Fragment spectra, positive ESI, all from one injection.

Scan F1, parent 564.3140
83.051 ... 547, 161.096 ... 178 <C11H13O+>, 225.127 ... 101 <C16H17O+>, 239.142 ... 105 <C17H19O+>, 249.163 ... 106 <C19H21+>, 267.173 ... 390 <C19H23O+>, 268.176 ... 87, 277.157 ... 151 <C20H21O+>, 285.183 ... 142 <C19H25O2+>, 295.168 ... 518 <C20H23O2+>, 296.172 ... 115, 313.179 ... 345 <C20H25O3+>, 327.195 ... 91 <C21H27O3+>, 355.190 ... 154 <C22H27O4+>, 373.201 ... 108 <C22H29O5+>, 415.211 ... 93 <C24H31O6+>, 515.265 ... 999 <C29H39O8+>, 516.268 ... 278
Call: C30H46NO9+; most likely C30H42O9 as [M+NH4]+. No structure assigned. Likely class: Prenol lipids. Confidence 0.99. RT 3.9 min.
Possible structures for C30H42O9 [M+NH4]+ (probability): CC=C(C)C(=O)OC1C(C)=CC23OC2(CC(C)C3OC(C)=O)C(=O)C(C)C(OC(C)=O)C2C(C1OC)C2(C)C 0.09; CC=C(C)C(=O)OC1C(C)C(=O)C23CC(C)C(OC(C)=O)C2(C=C(C)C(OC(C)=O)C(OC)C2C1C2(C)C)O3 (in silico) 0.05; other 0.86

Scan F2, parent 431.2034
121.102 ... 207 <C9H13+>, 161.094 ... 213, 167.071 ... 235 <C9H11O3+>, 179.069 ... 247 <C10H11O3+>, 209.132 ... 318 <C16H17+>, 231.100 ... 504 <C14H15O3+>, 245.152 ... 213 <C16H21O2+>, 255.137 ... 376 <C17H19O2+>, 255.173 ... 238 <C18H23O+>, 265.155 ... 284 <C19H21O+>, 283.168 ... 943 <C19H23O2+>, 291.119 ... 405 <C16H19O5+>, 293.151 ... 328 <C20H21O2+>, 301.177 ... 242 <C19H25O3+>, 311.163 ... 989 <C20H23O3+>, 329.174 ... 820 <C20H25O4+>, 371.188 ... 430 <C22H27O5+>, 431.204 ... 999 <C24H31O7+ (precursor)>
Call: The ion is C24H31O7+. Confidence 0.94. RT 3.9 min.

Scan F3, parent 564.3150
83.052 ... 362, 161.095 ... 126 <C11H13O+>, 225.126 ... 82 <C16H17O+>, 239.142 ... 78 <C17H19O+>, 249.163 ... 77 <C19H21+>, 253.157 ... 64 <C18H21O+>, 267.174 ... 280 <C19H23O+>, 277.157 ... 116 <C20H21O+>, 285.184 ... 108 <C19H25O2+>, 295.169 ... 374 <C20H23O2+>, 296.172 ... 87, 313.179 ... 256 <C20H25O3+>, 327.195 ... 75 <C21H27O3+>, 355.190 ... 126 <C22H27O4+>, 373.200 ... 85 <C22H29O5+>, 415.211 ... 76 <C24H31O6+>, 515.267 ... 999 <C29H39O8+>, 516.268 ... 232
Call: C30H46NO9+; most likely C30H42O9 as [M+NH4]+. No structure assigned. Likely class: Prenol lipids. Confidence 0.99. RT 3.9 min.
Possible structures for C30H42O9 [M+NH4]+ (probability): CC=C(C)C(=O)OC1C(C)=CC23OC2(CC(C)C3OC(C)=O)C(=O)C(C)C(OC(C)=O)C2C(C1OC)C2(C)C 0.09; CC=C(C)C(=O)OC1C(C)C(=O)C23CC(C)C(OC(C)=O)C2(C=C(C)C(OC(C)=O)C(OC)C2C1C2(C)C)O3 (in silico) 0.05; other 0.86

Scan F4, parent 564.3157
83.052 ... 390, 161.096 ... 130 <C11H13O+>, 187.111 ... 67 <C13H15O+>, 225.126 ... 79 <C16H17O+>, 239.142 ... 85 <C17H19O+>, 249.163 ... 82 <C19H21+>, 267.174 ... 287 <C19H23O+>, 277.158 ... 113 <C20H21O+>, 285.184 ... 113 <C19H25O2+>, 295.169 ... 421 <C20H23O2+>, 296.172 ... 99, 313.180 ... 270 <C20H25O3+>, 327.194 ... 77 <C21H27O3+>, 355.190 ... 133 <C22H27O4+>, 373.201 ... 87 <C22H29O5+>, 415.212 ... 83 <C24H31O6+>, 515.268 ... 999 <C29H39O8+>, 516.269 ... 315
Call: C30H46NO9+; most likely C30H42O9 as [M+NH4]+. No structure assigned. Likely class: Prenol lipids. Confidence 0.99. RT 4.0 min.
Possible structures for C30H42O9 [M+NH4]+ (probability): CC=C(C)C(=O)OC1C(C)=CC23OC2(CC(C)C3OC(C)=O)C(=O)C(C)C(OC(C)=O)C2C(C1OC)C2(C)C 0.09; CC=C(C)C(=O)OC1C(C)C(=O)C23CC(C)C(OC(C)=O)C2(C=C(C)C(OC(C)=O)C(OC)C2C1C2(C)C)O3 (in silico) 0.05; other 0.86

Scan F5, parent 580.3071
161.095 ... 225 <C11H13O+>, 225.124 ... 197, 229.156 ... 179 <C16H21O+>, 239.141 ... 161 <C17H19O+>, 249.162 ... 161 <C19H21+>, 267.174 ... 628 <C19H23O+>, 268.178 ... 164, 277.157 ... 194 <C20H21O+>, 285.183 ... 420 <C19H25O2+>, 295.168 ... 795 <C20H23O2+>, 296.172 ... 210, 313.178 ... 999 <C20H25O3+>, 314.184 ... 200, 331.189 ... 197 <C20H27O4+>, 355.190 ... 201 <C22H27O4+>, 373.199 ... 267 <C22H29O5+>, 503.264 ... 938 <C28H39O8+>, 504.264 ... 262 <C27H38NO8+>
Call: The ion is C30H46NO10+. Likely class: Prenol lipids. Confidence 1.00. RT 4.0 min.

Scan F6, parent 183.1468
72.085 ... 292, 85.062 ... 42, 130.965 ... 22, 156.138 ... 999 <C9H18NO+>, 157.142 ... 49, 159.967 ... 35, 183.149 ... 303 <C10H19N2O+ (precursor)>
Call: C10H19N2O+; most likely C10H18N2O as [M+H]+. No structure assigned. Confidence 0.99. RT 4.0 min.
Possible structures (probability): N-(1-cyano-2-methylpropyl)-3-methylbutanamide, CC(C)CC(=O)NC(C#N)C(C)C as [M+H]+ 0.08; Valrocemide, CCCC(CCC)C(=O)NCC(N)=O as [M+H-H2O]+ 0.04; N-(1-cyano-2-methylpropyl)-2,2-dimethylpropanamide, CC(C)C(C#N)NC(=O)C(C)(C)C as [M+H]+ 0.04; other 0.84

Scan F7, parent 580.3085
161.095 ... 188 <C11H13O+>, 201.127 ... 126 <C14H17O+>, 225.126 ... 170 <C16H17O+>, 229.156 ... 147 <C16H21O+>, 239.143 ... 133 <C17H19O+>, 249.163 ... 141 <C19H21+>, 267.173 ... 545 <C19H23O+>, 277.157 ... 132 <C20H21O+>, 285.184 ... 346 <C19H25O2+>, 295.168 ... 664 <C20H23O2+>, 296.172 ... 153, 313.179 ... 737 <C20H25O3+>, 314.183 ... 167, 331.188 ... 172 <C20H27O4+>, 355.189 ... 190 <C22H27O4+>, 373.200 ... 215 <C22H29O5+>, 503.264 ... 999 <C28H39O8+>, 504.267 ... 320
Call: C30H46NO10+; most likely C30H42O10 as [M+NH4]+. No structure assigned. Likely class: Prenol lipids. Confidence 1.00. RT 4.0 min.

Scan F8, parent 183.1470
72.084 ... 400, 73.089 ... 24, 85.065 ... 50 <C5H9O+>, 85.895 ... 27, 86.069 ... 21, 90.951 ... 20, 127.035 ... 22, 134.896 ... 22, 141.955 ... 52, 156.137 ... 999 <C9H18NO+>, 157.138 ... 142, 183.148 ... 426 <C10H19N2O+ (precursor)>
Call: C10H19N2O+; most likely C10H18N2O as [M+H]+. No structure assigned. Confidence 0.98. RT 4.0 min.
Possible structures (probability): N-(1-cyano-2-methylpropyl)-3-methylbutanamide, CC(C)CC(=O)NC(C#N)C(C)C as [M+H]+ 0.08; Valrocemide, CCCC(CCC)C(=O)NCC(N)=O as [M+H-H2O]+ 0.04; N-(1-cyano-2-methylpropyl)-2,2-dimethylpropanamide, CC(C)C(C#N)NC(=O)C(C)(C)C as [M+H]+ 0.04; other 0.84

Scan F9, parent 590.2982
83.052 ... 96, 223.111 ... 72 <C16H15O+>, 237.163 ... 65 <C18H21+>, 247.148 ... 112 <C19H19+>, 265.158 ... 302 <C19H21O+>, 266.161 ... 63, 275.142 ... 149 <C20H19O+>, 283.168 ... 99 <C19H23O2+>, 293.155 ... 999 <C20H21O2+>, 294.157 ... 163, 311.165 ... 468 <C20H23O3+>, 312.167 ... 89, 325.180 ... 70 <C21H25O3+>, 335.164 ... 81 <C22H23O3+>, 353.176 ... 825, 354.178 ... 158, 393.206 ... 83 <C25H29O4+>, 413.197 ... 87 <C24H29O6+>
Call: C31H44NO10+; most likely C31H40O10 as [M+NH4]+. No structure assigned. Likely class: Prenol lipids. Confidence 0.93. RT 4.0 min.

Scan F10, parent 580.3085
161.095 ... 164 <C11H13O+>, 225.127 ... 138 <C16H17O+>, 229.122 ... 109 <C15H17O2+>, 229.158 ... 147 <C16H21O+>, 249.163 ... 121 <C19H21+>, 253.157 ... 117 <C18H21O+>, 267.174 ... 525 <C19H23O+>, 277.158 ... 165 <C20H21O+>, 285.183 ... 391 <C19H25O2+>, 295.168 ... 662 <C20H23O2+>, 296.171 ... 144, 313.179 ... 769 <C20H25O3+>, 314.182 ... 163, 331.188 ... 183 <C20H27O4+>, 355.189 ... 157 <C22H27O4+>, 373.200 ... 202 <C22H29O5+>, 503.265 ... 999 <C28H39O8+>, 504.268 ... 319
Call: C30H46NO10+; most likely C30H42O10 as [M+NH4]+. No structure assigned. Likely class: Prenol lipids. Confidence 1.00. RT 4.0 min.

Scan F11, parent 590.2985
83.051 ... 95, 223.111 ... 69 <C16H15O+>, 237.162 ... 61 <C18H21+>, 247.147 ... 117 <C19H19+>, 265.158 ... 263 <C19H21O+>, 266.161 ... 63, 275.142 ... 155 <C20H19O+>, 283.169 ... 101 <C19H23O2+>, 293.155 ... 999 <C20H21O2+>, 294.157 ... 165, 311.164 ... 390 <C20H23O3+>, 312.168 ... 90, 325.179 ... 75 <C21H25O3+>, 335.164 ... 81 <C22H23O3+>, 353.176 ... 767 <C22H25O4+>, 354.178 ... 150, 393.206 ... 78 <C25H29O4+>, 413.195 ... 81 <C24H29O6+>
Call: C31H44NO10+; most likely C31H40O10 as [M+NH4]+. No structure assigned. Likely class: Prenol lipids. Confidence 0.93. RT 4.1 min.

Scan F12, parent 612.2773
105.034 ... 291 <C7H5O+>, 223.111 ... 88 <C16H15O+>, 237.163 ... 90 <C18H21+>, 247.148 ... 146 <C19H19+>, 251.105 ... 83 <C17H15O2+>, 265.158 ... 386 <C19H21O+>, 266.162 ... 84, 275.142 ... 224 <C20H19O+>, 283.169 ... 120 <C19H23O2+>, 293.153 ... 999 <C20H21O2+>, 294.156 ... 220, 311.163 ... 485 <C20H23O3+>, 312.166 ... 105, 335.163 ... 91 <C22H23O3+>, 353.174 ... 763 <C22H25O4+>, 354.177 ... 208, 413.196 ... 86 <C24H29O6+>, 415.190 ... 94 <C27H27O4+>
Call: C33H42NO10+; most likely C33H38O10 as [M+NH4]+. No structure assigned. Confidence 0.98. RT 4.1 min.

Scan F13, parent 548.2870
83.051 ... 226, 231.100 ... 64 <C14H15O3+>, 241.122 ... 67 <C16H17O2+>, 255.137 ... 106 <C17H19O2+>, 265.158 ... 78 <C19H21O+>, 283.169 ... 275 <C19H23O2+>, 291.122 ... 141 <C16H19O5+>, 293.153 ... 76 <C20H21O2+>, 301.180 ... 87 <C19H25O3+>, 311.164 ... 345 <C20H23O3+>, 312.167 ... 88, 329.175 ... 266 <C20H25O4+>, 371.186 ... 110 <C22H27O5+>, 389.196 ... 64 <C22H29O6+>, 431.209 ... 999, 432.211 ... 253, 471.240 ... 858 <C27H35O7+>, 472.243 ... 228
Call: The ion is C29H42NO9+. Confidence 0.98. RT 4.1 min.

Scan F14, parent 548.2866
83.051 ... 218, 241.122 ... 67 <C16H17O2+>, 255.137 ... 97 <C17H19O2+>, 265.158 ... 71 <C19H21O+>, 283.169 ... 239 <C19H23O2+>, 284.172 ... 55, 291.123 ... 133 <C16H19O5+>, 293.152 ... 71 <C20H21O2+>, 301.179 ... 82 <C19H25O3+>, 311.164 ... 321 <C20H23O3+>, 312.167 ... 69, 329.175 ... 234 <C20H25O4+>, 330.178 ... 57, 371.185 ... 100 <C22H27O5+>, 431.208 ... 999 <C24H31O7+>, 432.210 ... 205, 471.240 ... 831 <C27H35O7+>, 472.243 ... 203
Call: C29H42NO9+; most likely C29H38O9 as [M+NH4]+. No structure assigned. Confidence 0.98. RT 4.1 min.
Possible structures for C29H38O9 [M+NH4]+ (probability): CC=C(C)C(=O)OC1C(OC(C)=O)C(C)=CC23OC2(CC(C)C3=O)C(=O)C(C)C(OC(C)=O)C2C1C2(C)C 0.14; other 0.86

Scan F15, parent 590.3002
83.051 ... 100, 223.111 ... 77 <C16H15O+>, 247.147 ... 116 <C19H19+>, 265.159 ... 378 <C19H21O+>, 266.161 ... 69, 275.142 ... 177 <C20H19O+>, 283.169 ... 107 <C19H23O2+>, 293.156 ... 999, 294.157 ... 211, 311.165 ... 605 <C20H23O3+>, 312.167 ... 97, 325.179 ... 77 <C21H25O3+>, 335.164 ... 96 <C22H23O3+>, 353.177 ... 850, 354.178 ... 192, 371.185 ... 66 <C22H27O5+>, 393.206 ... 95 <C25H29O4+>, 413.196 ... 95 <C24H29O6+>
Call: C31H44NO10+; most likely C31H40O10 as [M+NH4]+. No structure assigned. Likely class: Prenol lipids. Confidence 0.93. RT 4.2 min.

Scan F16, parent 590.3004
83.051 ... 149, 223.111 ... 88 <C16H15O+>, 247.147 ... 129 <C19H19+>, 251.106 ... 76 <C17H15O2+>, 265.159 ... 425 <C19H21O+>, 266.161 ... 74, 275.143 ... 186 <C20H19O+>, 283.169 ... 115 <C19H23O2+>, 293.156 ... 999, 294.157 ... 230, 311.165 ... 629 <C20H23O3+>, 312.167 ... 102, 325.179 ... 86 <C21H25O3+>, 335.164 ... 100 <C22H23O3+>, 353.177 ... 863, 354.178 ... 202, 393.206 ... 98 <C25H29O4+>, 413.196 ... 106 <C24H29O6+>
Call: C31H44NO10+; most likely C31H40O10 as [M+NH4]+. No structure assigned. Likely class: Prenol lipids. Confidence 0.93. RT 4.2 min.

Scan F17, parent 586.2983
105.034 ... 999 <C7H5O+>, 161.095 ... 187 <C11H13O+>, 225.127 ... 121 <C16H17O+>, 239.142 ... 109 <C17H19O+>, 249.163 ... 115 <C19H21+>, 265.157 ... 198 <C19H21O+>, 267.173 ... 375 <C19H23O+>, 275.142 ... 115 <C20H19O+>, 277.157 ... 137 <C20H21O+>, 285.183 ... 123 <C19H25O2+>, 293.153 ... 540 <C20H21O2+>, 295.168 ... 457 <C20H23O2+>, 311.163 ... 251 <C20H23O3+>, 313.179 ... 281 <C20H25O3+>, 353.174 ... 372 <C22H25O4+>, 355.188 ... 128 <C22H27O4+>, 537.249 ... 441 <C31H37O8+>, 538.252 ... 161
Call: C32H44NO9+; most likely C32H40O9 as [M+NH4]+. No structure assigned. Confidence 0.98. RT 4.2 min.

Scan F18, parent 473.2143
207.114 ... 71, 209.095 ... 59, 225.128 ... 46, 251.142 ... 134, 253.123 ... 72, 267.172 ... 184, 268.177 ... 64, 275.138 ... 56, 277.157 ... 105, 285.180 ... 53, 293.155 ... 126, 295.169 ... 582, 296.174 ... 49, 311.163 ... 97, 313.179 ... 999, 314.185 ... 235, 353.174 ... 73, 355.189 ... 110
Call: No annotation. RT 4.2 min.

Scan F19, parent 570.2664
105.034 ... 931 <C7H5O+>, 227.142 ... 111 <C16H19O+>, 231.101 ... 114 <C14H15O3+>, 241.121 ... 156 <C16H17O2+>, 255.137 ... 242 <C17H19O2+>, 265.158 ... 162 <C19H21O+>, 283.168 ... 553 <C19H23O2+>, 291.122 ... 222 <C16H19O5+>, 293.151 ... 226 <C20H21O2+>, 301.179 ... 170 <C19H25O3+>, 311.163 ... 568 <C20H23O3+>, 312.164 ... 128, 329.174 ... 520 <C20H25O4+>, 371.184 ... 158 <C22H27O5+>, 431.205 ... 999 <C24H31O7+>, 432.210 ... 292, 493.223 ... 789 <C29H33O7+>, 494.224 ... 245
Call: C31H40NO9+; most likely C31H36O9 as [M+NH4]+. No structure assigned. Likely class: Prenol lipids. Confidence 1.00. RT 4.3 min.

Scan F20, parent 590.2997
83.052 ... 317, 223.111 ... 86 <C16H15O+>, 247.147 ... 119 <C19H19+>, 265.159 ... 375 <C19H21O+>, 267.174 ... 122 <C19H23O+>, 275.142 ... 169 <C20H19O+>, 283.169 ... 106 <C19H23O2+>, 293.155 ... 999, 294.157 ... 197, 295.168 ... 146 <C20H23O2+>, 311.165 ... 598 <C20H23O3+>, 312.167 ... 95, 313.179 ... 127 <C20H25O3+>, 335.164 ... 87 <C22H23O3+>, 353.177 ... 835, 354.178 ... 177, 413.196 ... 88 <C24H29O6+>, 515.268 ... 333 <C29H39O8+>
Call: C31H44NO10+; most likely C31H40O10 as [M+NH4]+. No structure assigned. Likely class: Prenol lipids. Confidence 0.92. RT 4.3 min.

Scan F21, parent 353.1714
185.098 ... 82 <C13H13O+>, 187.072 ... 122, 195.118 ... 102 <C15H15+>, 201.050 ... 71, 201.090 ... 140 <C13H13O2+>, 219.114 ... 71 <C17H15+>, 223.104 ... 75, 237.130 ... 78, 251.108 ... 135 <C17H15O2+>, 265.156 ... 252 <C19H21O+>, 277.153 ... 81, 293.151 ... 697 <C20H21O2+>, 294.159 ... 127, 295.168 ... 190 <C20H23O2+>, 311.164 ... 458 <C20H23O3+>, 312.167 ... 66, 335.169 ... 91, 353.172 ... 999 <C22H25O4+ (precursor)>
Call: The ion is C22H25O4+. May be an in-source fragment. Confidence 0.91. RT 4.3 min.

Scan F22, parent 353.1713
161.059 ... 73 <C10H9O2+>, 197.100 ... 93, 207.116 ... 116 <C16H15+>, 217.087 ... 70 <C13H13O3+>, 227.111 ... 78, 237.124 ... 78, 237.165 ... 75 <C18H21+>, 239.101 ... 80, 265.160 ... 381 <C19H21O+>, 275.143 ... 127 <C20H19O+>, 277.160 ... 90 <C20H21O+>, 293.151 ... 999 <C20H21O2+>, 294.152 ... 200, 295.170 ... 197 <C20H23O2+>, 311.161 ... 452 <C20H23O3+>, 312.166 ... 97, 313.186 ... 111, 353.174 ... 974 <C22H25O4+ (precursor)>
Call: The ion is C22H25O4+. May be an in-source fragment. Confidence 0.93. RT 4.3 min.

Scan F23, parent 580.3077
161.097 ... 196 <C11H13O+>, 225.126 ... 202 <C16H17O+>, 229.158 ... 169 <C16H21O+>, 267.174 ... 607 <C19H23O+>, 277.157 ... 257 <C20H21O+>, 285.183 ... 391 <C19H25O2+>, 295.168 ... 977 <C20H23O2+>, 296.170 ... 180, 313.179 ... 999 <C20H25O3+>, 314.182 ... 220, 331.189 ... 181 <C20H27O4+>, 355.190 ... 191 <C22H27O4+>, 373.200 ... 178 <C22H29O5+>, 415.213 ... 175 <C24H31O6+>, 475.231 ... 816 <C26H35O8+>, 476.234 ... 210, 503.263 ... 602 <C28H39O8+>, 504.264 ... 182
Call: C30H46NO10+; most likely C30H42O10 as [M+NH4]+. No structure assigned. Likely class: Prenol lipids. Confidence 0.98. RT 4.4 min.

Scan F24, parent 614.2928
105.035 ... 999 <C7H5O+>, 161.095 ... 139 <C11H13O+>, 225.126 ... 112 <C16H17O+>, 229.157 ... 96 <C16H21O+>, 239.142 ... 96 <C17H19O+>, 249.163 ... 100 <C19H21+>, 267.174 ... 400 <C19H23O+>, 277.157 ... 133 <C20H21O+>, 285.184 ... 199 <C19H25O2+>, 295.169 ... 484 <C20H23O2+>, 296.171 ... 100, 313.179 ... 401 <C20H25O3+>, 314.182 ... 95, 331.189 ... 87 <C20H27O4+>, 355.189 ... 124 <C22H27O4+>, 373.200 ... 109 <C22H29O5+>, 537.249 ... 566 <C31H37O8+>, 538.253 ... 206
Call: C33H44NO10+; most likely C33H40O10 as [M+NH4]+. No structure assigned. Confidence 0.91. RT 4.4 min.

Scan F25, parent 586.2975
105.034 ... 999 <C7H5O+>, 161.096 ... 178 <C11H13O+>, 225.126 ... 115 <C16H17O+>, 239.141 ... 113 <C17H19O+>, 239.177 ... 94 <C18H23+>, 249.164 ... 120 <C19H21+>, 267.173 ... 391 <C19H23O+>, 268.176 ... 98, 277.157 ... 168 <C20H21O+>, 285.184 ... 126 <C19H25O2+>, 295.168 ... 531 <C20H23O2+>, 296.171 ... 109, 313.178 ... 299 <C20H25O3+>, 327.193 ... 138 <C21H27O3+>, 355.188 ... 136 <C22H27O4+>, 415.213 ... 83 <C24H31O6+>, 537.249 ... 528 <C31H37O8+>, 538.250 ... 199
Call: C32H44NO9+; most likely C32H40O9 as [M+NH4]+. No structure assigned. Confidence 0.99. RT 4.4 min.

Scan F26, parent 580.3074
161.095 ... 156 <C11H13O+>, 177.093 ... 158, 225.124 ... 223, 249.165 ... 178 <C19H21+>, 253.158 ... 159 <C18H21O+>, 267.171 ... 456 <C19H23O+>, 277.159 ... 182 <C20H21O+>, 285.183 ... 483 <C19H25O2+>, 295.168 ... 999 <C20H23O2+>, 296.170 ... 165, 313.181 ... 904, 314.183 ... 215, 355.193 ... 309, 373.202 ... 168, 475.232 ... 722 <C26H35O8+>, 476.232 ... 185, 503.263 ... 630 <C28H39O8+>, 504.269 ... 271
Call: C30H46NO10+; most likely C30H42O10 as [M+NH4]+. No structure assigned. Likely class: Prenol lipids. Confidence 0.96. RT 4.4 min.

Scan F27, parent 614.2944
105.035 ... 999 <C7H5O+>, 161.096 ... 126 <C11H13O+>, 225.127 ... 101 <C16H17O+>, 229.158 ... 94 <C16H21O+>, 239.142 ... 95 <C17H19O+>, 249.163 ... 92 <C19H21+>, 267.174 ... 355 <C19H23O+>, 277.158 ... 116 <C20H21O+>, 285.185 ... 186 <C19H25O2+>, 295.169 ... 445 <C20H23O2+>, 296.172 ... 102, 313.180 ... 398 <C20H25O3+>, 314.183 ... 90, 331.189 ... 86 <C20H27O4+>, 355.190 ... 128 <C22H27O4+>, 373.201 ... 111 <C22H29O5+>, 537.251 ... 829 <C31H37O8+>, 538.254 ... 226
Call: C33H44NO10+; most likely C33H40O10 as [M+NH4]+. No structure assigned. Confidence 0.91. RT 4.5 min.

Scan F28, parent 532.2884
83.051 ... 63, 159.079 ... 52 <C11H11O+>, 211.110 ... 45 <C15H15O+>, 225.126 ... 51 <C16H17O+>, 237.126 ... 37, 249.163 ... 105 <C19H21+>, 253.121 ... 65 <C17H17O2+>, 267.173 ... 152 <C19H23O+>, 277.158 ... 164 <C20H21O+>, 278.160 ... 38, 295.169 ... 999 <C20H23O2+>, 296.171 ... 224, 297.176 ... 34, 313.178 ... 121 <C20H25O3+>, 337.176 ... 35, 355.191 ... 159 <C22H27O4+>, 377.209 ... 37, 395.219 ... 80 <C25H31O4+>
Call: C29H42NO8+; most likely C29H38O8 as [M+NH4]+. No structure assigned. Likely class: Prenol lipids. Confidence 0.92. RT 4.5 min.

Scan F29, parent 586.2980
105.034 ... 999 <C7H5O+>, 149.093 ... 93, 161.095 ... 104 <C11H13O+>, 173.094 ... 80 <C12H13O+>, 187.113 ... 97 <C13H15O+>, 211.111 ... 91 <C15H15O+>, 225.128 ... 111 <C16H17O+>, 227.140 ... 95 <C16H19O+>, 267.173 ... 354 <C19H23O+>, 268.174 ... 82, 277.155 ... 178 <C20H21O+>, 285.185 ... 126 <C19H25O2+>, 295.169 ... 456 <C20H23O2+>, 313.178 ... 274 <C20H25O3+>, 327.197 ... 134, 355.191 ... 113 <C22H27O4+>, 537.249 ... 500 <C31H37O8+>, 538.248 ... 174 <C30H36NO8+>
Call: C32H44NO9+; most likely C32H40O9 as [M+NH4]+. No structure assigned. Confidence 0.98. RT 4.5 min.

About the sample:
Source given for the study: eudicotyledons
Instrument: Maxis II q-TOF
Preparation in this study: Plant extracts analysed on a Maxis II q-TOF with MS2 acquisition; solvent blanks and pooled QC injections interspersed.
Dataset: Various plant parts
